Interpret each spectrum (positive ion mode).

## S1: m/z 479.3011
Masse 85.0285 Int. 12 C4H5O2+
Masse 121.1015 Int. 4 C9H13+
Masse 149.0960 Int. 7 C10H13O+
Masse 151.1116 Int. 52 C10H15O+
Masse 163.1119 Int. 8 C11H15O+
Masse 177.1277 Int. 12 C12H17O+
Masse 275.2366 Int. 9 C19H31O+
Masse 303.2319 Int. 100 C20H31O2+
Masse 321.2425 Int. 5 C20H33O3+
Masse 479.2999 Int. 29 C27H43O7+ (precursor)
Annotation: Ion formula C27H43O7+; adduct and structure open. Confidence 0.94. It comes off at 4.9 min.

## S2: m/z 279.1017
Masse 80.9480 Int. 11
Masse 167.0855 Int. 52 C13H11+
Masse 177.0702 Int. 5 C14H9+
Masse 178.0779 Int. 8
Masse 179.0856 Int. 8 C14H11+
Masse 195.0804 Int. 50 C14H11O+ (loss of C4H4O2)
Masse 205.0651 Int. 6 C15H9O+ (loss of C3H6O2)
Masse 223.0754 Int. 100 C15H11O2+ (loss of C3H4O)
Masse 233.0598 Int. 19 C16H9O2+ (loss of C2H6O)
Masse 251.0703 Int. 54 C16H11O3+ (loss of C2H4)
Annotation: Ion formula C18H15O3+; adduct and structure open. Confidence 1.00. It comes off at 5.0 min.

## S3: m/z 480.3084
Masse 81.0698 Int. 6 C6H9+
Masse 95.0854 Int. 6 C7H11+
Masse 149.1311 Int. 7
Masse 303.2325 Int. 8 C20H31O2+
Masse 304.2361 Int. 22
Masse 308.2953 Int. 7 C20H38NO+
Masse 319.7758 Int. 6
Masse 339.2898 Int. 100 C21H39O3+
Masse 412.9062 Int. 7
Masse 480.3016 Int. 12
Annotation: Lipid: LPE 18:1 (C23H46NO7P, [M+H]+). It comes off at 5.0 min.

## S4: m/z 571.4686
Masse 115.0866 Int. 100 C5H11N2O+
Masse 116.0706 Int. 10 C5H10NO2+
Masse 265.2533 Int. 4
Masse 361.3212 Int. 4
Masse 379.3313 Int. 27 C23H43N2O2+
Masse 380.3180 Int. 5
Masse 397.3418 Int. 18 C23H45N2O3+
Masse 553.4580 Int. 4
Masse 558.5997 Int. 3
Masse 571.4700 Int. 38 C32H63N2O6+ (precursor)
Annotation: Ion C32H63N2O6+, likely [M+H]+ of C32H62N2O6; structure open. Confidence 0.99. It comes off at 5.5 min.

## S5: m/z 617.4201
Masse 105.0700 Int. 11 C8H9+
Masse 107.0855 Int. 13 C8H11+
Masse 109.1012 Int. 100 C8H13+
Masse 119.0854 Int. 11 C9H11+
Masse 121.1012 Int. 11 C9H13+
Masse 135.0802 Int. 12 C9H11O+
Masse 147.0804 Int. 19 C10H11O+
Masse 159.0805 Int. 10 C11H11O+
Masse 161.0954 Int. 9 C11H13O+
Masse 167.1064 Int. 9 C10H15O2+
Annotation: Ion formula C40H57O5+; adduct and structure open. Likely class: Prenol lipids. Confidence 0.99. It comes off at 5.5 min.

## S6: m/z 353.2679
Masse 80.9479 Int. 17
Masse 81.0701 Int. 31 C6H9+
Masse 93.0698 Int. 18 C7H9+
Masse 95.0854 Int. 30 C7H11+
Masse 109.1008 Int. 18 C8H13+
Masse 135.1171 Int. 18 C10H15+
Masse 149.1323 Int. 20 C11H17+
Masse 243.2104 Int. 17 C18H27+
Masse 261.2212 Int. 48 C18H29O+ (loss of C3H8O3)
Masse 353.2662 Int. 100 C21H37O4+ (precursor)
Annotation: Lipid MG 18:3 (C21H36O4, [M+H]+), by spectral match. Compound class: monoacylglycerol. It comes off at 5.6 min.

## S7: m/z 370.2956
Masse 81.0700 Int. 74 C6H9+
Masse 93.0699 Int. 56 C7H9+
Masse 95.0855 Int. 62 C7H11+
Masse 107.0853 Int. 44 C8H11+
Masse 109.1010 Int. 46 C8H13+
Masse 121.1011 Int. 39 C9H13+
Masse 135.1168 Int. 54 C10H15+
Masse 149.1325 Int. 43 C11H17+
Masse 173.1321 Int. 33 C13H17+
Masse 261.2211 Int. 100 C18H29O+
Annotation: Ion formula C21H40NO4+; adduct and structure open. Confidence 1.00. It comes off at 5.7 min.

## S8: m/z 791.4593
Masse 86.0965 Int. 16 C5H12N+
Masse 120.0807 Int. 100 C8H10N+
Masse 188.1432 Int. 67 C13H18N+
Masse 234.1484 Int. 8 C14H20NO2+
Masse 270.2064 Int. 20 C15H28NO3+
Masse 302.1763 Int. 9 C18H24NO3+
Masse 319.2020 Int. 24 C18H27N2O3+
Masse 387.2634 Int. 9 C23H35N2O3+
Masse 417.2744 Int. 21 C24H37N2O4+
Masse 763.4599 Int. 21
Annotation: Ion C44H63N4O9+, likely [M+H]+ of C44H62N4O9; structure open. Confidence 0.96. It comes off at 5.7 min.

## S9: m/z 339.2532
Masse 95.0855 Int. 15 C7H11+
Masse 99.0803 Int. 29 C6H11O+
Masse 109.0646 Int. 13 C7H9O+
Masse 119.0854 Int. 13 C9H11+
Masse 165.1273 Int. 77 C11H17O+
Masse 181.1585 Int. 21 C12H21O+
Masse 261.2212 Int. 26 C18H29O+ (loss of C2H6O3)
Masse 289.2160 Int. 100 C19H29O2+ (loss of CH6O2)
Masse 307.2255 Int. 29 C19H31O3+ (loss of CH4O)
Masse 321.2425 Int. 88 C20H33O3+ (loss of H2O)
Annotation: Ion formula C20H35O4+; adduct and structure open. Confidence 1.00. It comes off at 5.8 min.

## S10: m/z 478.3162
Masse 81.0700 Int. 30 C6H9+
Masse 85.0285 Int. 100 C4H5O2+
Masse 93.0697 Int. 31 C7H9+
Masse 117.0698 Int. 29 C9H9+
Masse 119.0856 Int. 41 C9H11+
Masse 131.0852 Int. 40 C10H11+
Masse 145.1012 Int. 35 C11H13+
Masse 159.1163 Int. 31 C12H15+
Masse 201.1640 Int. 32 C15H21+
Masse 267.2108 Int. 29 C20H27+
Annotation: Ion C27H44NO6+, likely [M+NH4]+ of C27H40O6; structure open. Likely class: Glycerolipids. Confidence 0.99. It comes off at 5.9 min.

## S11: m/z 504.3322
Masse 79.0542 Int. 22 C6H7+
Masse 85.0285 Int. 100 C4H5O2+
Masse 91.0541 Int. 25 C7H7+
Masse 93.0699 Int. 25 C7H9+
Masse 105.0699 Int. 26 C8H9+
Masse 119.0855 Int. 33 C9H11+
Masse 131.0855 Int. 28 C10H11+
Masse 141.0547 Int. 20 C7H9O3+
Masse 145.1011 Int. 22 C11H13+
Masse 171.1165 Int. 23 C13H15+
Annotation: Ion formula C29H46NO6+; adduct and structure open. Confidence 0.93. It comes off at 6.3 min.

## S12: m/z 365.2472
Masse 93.0699 Int. 19 C7H9+
Masse 95.0856 Int. 21 C7H11+
Masse 119.0853 Int. 29 C9H11+
Masse 121.1010 Int. 20 C9H13+
Masse 133.0647 Int. 100 C9H9O+
Masse 137.0959 Int. 23 C9H13O+
Masse 145.1012 Int. 19 C11H13+
Masse 157.1012 Int. 27 C12H13+
Masse 161.0961 Int. 28 C11H13O+
Masse 203.1429 Int. 46 C14H19O+
Annotation: Ion C25H33O2+, likely [M+H]+ of C25H32O2; structure open. Likely class: Prenol lipids. Confidence 0.97. It comes off at 6.5 min.
Structure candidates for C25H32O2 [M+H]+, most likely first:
  CC(C=O)=CC=CC=C(C)C=CC=C(C)C=CC1=C(C)C(=O)CCC1(C)C (in silico) 0.09
  CC(C=CC1=C(O)CCCC1(C)C)=CC=CC(C)=Cc1ccc(O)c(C)c1 0.04
  other 0.87

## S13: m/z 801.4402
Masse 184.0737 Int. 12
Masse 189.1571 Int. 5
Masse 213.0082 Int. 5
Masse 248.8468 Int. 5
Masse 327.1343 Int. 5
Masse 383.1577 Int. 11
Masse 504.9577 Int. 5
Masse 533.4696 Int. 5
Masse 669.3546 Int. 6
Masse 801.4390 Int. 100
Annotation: Unassigned. It comes off at 6.6 min.

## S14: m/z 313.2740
Masse 81.0700 Int. 15 C6H9+
Masse 83.0857 Int. 11 C6H11+
Masse 85.1013 Int. 20 C6H13+
Masse 89.0601 Int. 5
Masse 95.0856 Int. 18 C7H11+
Masse 97.1015 Int. 7 C7H13+
Masse 109.1012 Int. 11 C8H13+
Masse 123.1168 Int. 6 C9H15+
Masse 257.2484 Int. 6 C16H33O2+ (loss of C3H4O)
Masse 313.2735 Int. 100 C19H37O3+ (precursor)
Annotation: Ion formula C19H37O3+; adduct and structure open. Likely class: Glycerolipids. Confidence 1.00. It comes off at 6.6 min.

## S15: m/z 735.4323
Masse 86.0965 Int. 11 C5H12N+
Masse 120.0807 Int. 100 C8H10N+
Masse 188.1432 Int. 51 C13H18N+
Masse 228.1956 Int. 10 C13H26NO2+
Masse 234.1489 Int. 10 C14H20NO2+
Masse 305.1855 Int. 23 C17H25N2O3+
Masse 333.1810 Int. 7 C18H25N2O4+
Masse 373.2477 Int. 13 C22H33N2O3+
Masse 375.2640 Int. 14 C22H35N2O3+
Masse 707.4408 Int. 32 C40H59N4O7+ (loss of CO)
Annotation: Ion C41H59N4O8+, likely [M+H]+ of C41H58N4O8; structure open. Likely class: Peptidomimetics. Confidence 0.96. It comes off at 6.6 min.

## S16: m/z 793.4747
Masse 84.0809 Int. 13 C5H10N+
Masse 95.0492 Int. 11 C6H7O+
Masse 120.0808 Int. 100 C8H10N+
Masse 186.1274 Int. 12 C13H16N+
Masse 188.1434 Int. 26 C13H18N+
Masse 214.1228 Int. 18 C14H16NO+
Masse 256.2266 Int. 10 C15H30NO2+
Masse 363.1924 Int. 10 C19H27N2O5+
Masse 403.2950 Int. 15 C24H39N2O3+
Masse 747.4692 Int. 26 C43H63N4O7+ (loss of CH2O2)
Annotation: Ion C44H65N4O9+, likely [M+H]+ of C44H64N4O9; structure open. Likely class: Peptidomimetics. Confidence 0.97. It comes off at 7.1 min.

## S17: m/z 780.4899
Masse 86.0965 Int. 14 C5H12N+
Masse 120.0807 Int. 100 C8H10N+
Masse 188.1432 Int. 54 C13H18N+
Masse 256.2271 Int. 11 C15H30NO2+
Masse 305.1859 Int. 32 C17H25N2O3+
Masse 373.2482 Int. 15 C22H33N2O3+
Masse 401.2432 Int. 10 C23H33N2O4+
Masse 403.2954 Int. 17 C24H39N2O3+
Masse 588.3997 Int. 9
Masse 735.4687 Int. 39 C42H63N4O7+ (loss of CH3NO)
Annotation: Ion C43H66N5O8+, likely [M+NH4]+ of C43H62N4O8; structure open. Likely class: Peptidomimetics. Confidence 0.96. It comes off at 7.5 min.

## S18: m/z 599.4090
Masse 105.0699 Int. 20 C8H9+
Masse 107.0858 Int. 36 C8H11+
Masse 109.1014 Int. 35 C8H13+
Masse 119.0855 Int. 59 C9H11+
Masse 133.1014 Int. 22 C10H13+
Masse 145.1008 Int. 33 C11H13+
Masse 147.1168 Int. 100 C11H15+
Masse 157.1013 Int. 25 C12H13+
Masse 159.1167 Int. 23 C12H15+
Masse 173.1323 Int. 32 C13H17+
Annotation: Ion formula C40H55O4+; adduct and structure open. Likely class: Prenol lipids. Confidence 0.99. It comes off at 7.6 min.

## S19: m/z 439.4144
Masse 81.0700 Int. 83 C6H9+
Masse 83.0856 Int. 43 C6H11+
Masse 95.0855 Int. 100 C7H11+
Masse 97.1012 Int. 41 C7H13+
Masse 109.1012 Int. 66 C8H13+
Masse 121.1012 Int. 24 C9H13+
Masse 123.1167 Int. 36 C9H15+
Masse 135.1167 Int. 32 C10H15+
Masse 385.3828 Int. 25 C28H49+ (loss of 3 H2O)
Masse 403.3932 Int. 28 C28H51O+ (loss of 2 H2O)
Annotation: Ion formula C28H55O3+; adduct and structure open. Confidence 1.00. It comes off at 7.6 min.

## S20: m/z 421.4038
Masse 81.0700 Int. 75 C6H9+
Masse 83.0857 Int. 44 C6H11+
Masse 95.0855 Int. 100 C7H11+
Masse 97.1011 Int. 31 C7H13+
Masse 107.0854 Int. 15 C8H11+
Masse 109.1012 Int. 71 C8H13+
Masse 111.1169 Int. 16 C8H15+
Masse 123.1168 Int. 32 C9H15+
Masse 135.1170 Int. 29 C10H15+
Masse 385.3829 Int. 15 C28H49+ (loss of 2 H2O)
Annotation: Ion formula C28H53O2+; adduct and structure open. Confidence 0.99. It comes off at 7.6 min.

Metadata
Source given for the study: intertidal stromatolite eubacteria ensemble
Instrument: Q Exactive
Preparation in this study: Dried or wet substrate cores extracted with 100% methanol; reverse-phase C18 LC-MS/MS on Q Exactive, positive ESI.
This injection: setting: Middle of pool; method: C18 reverse phase, positive ESI, Q Exactive; material: stromatolite substrate core; time: day 1; core depth: bottom; extract: methanol (100%)
Title: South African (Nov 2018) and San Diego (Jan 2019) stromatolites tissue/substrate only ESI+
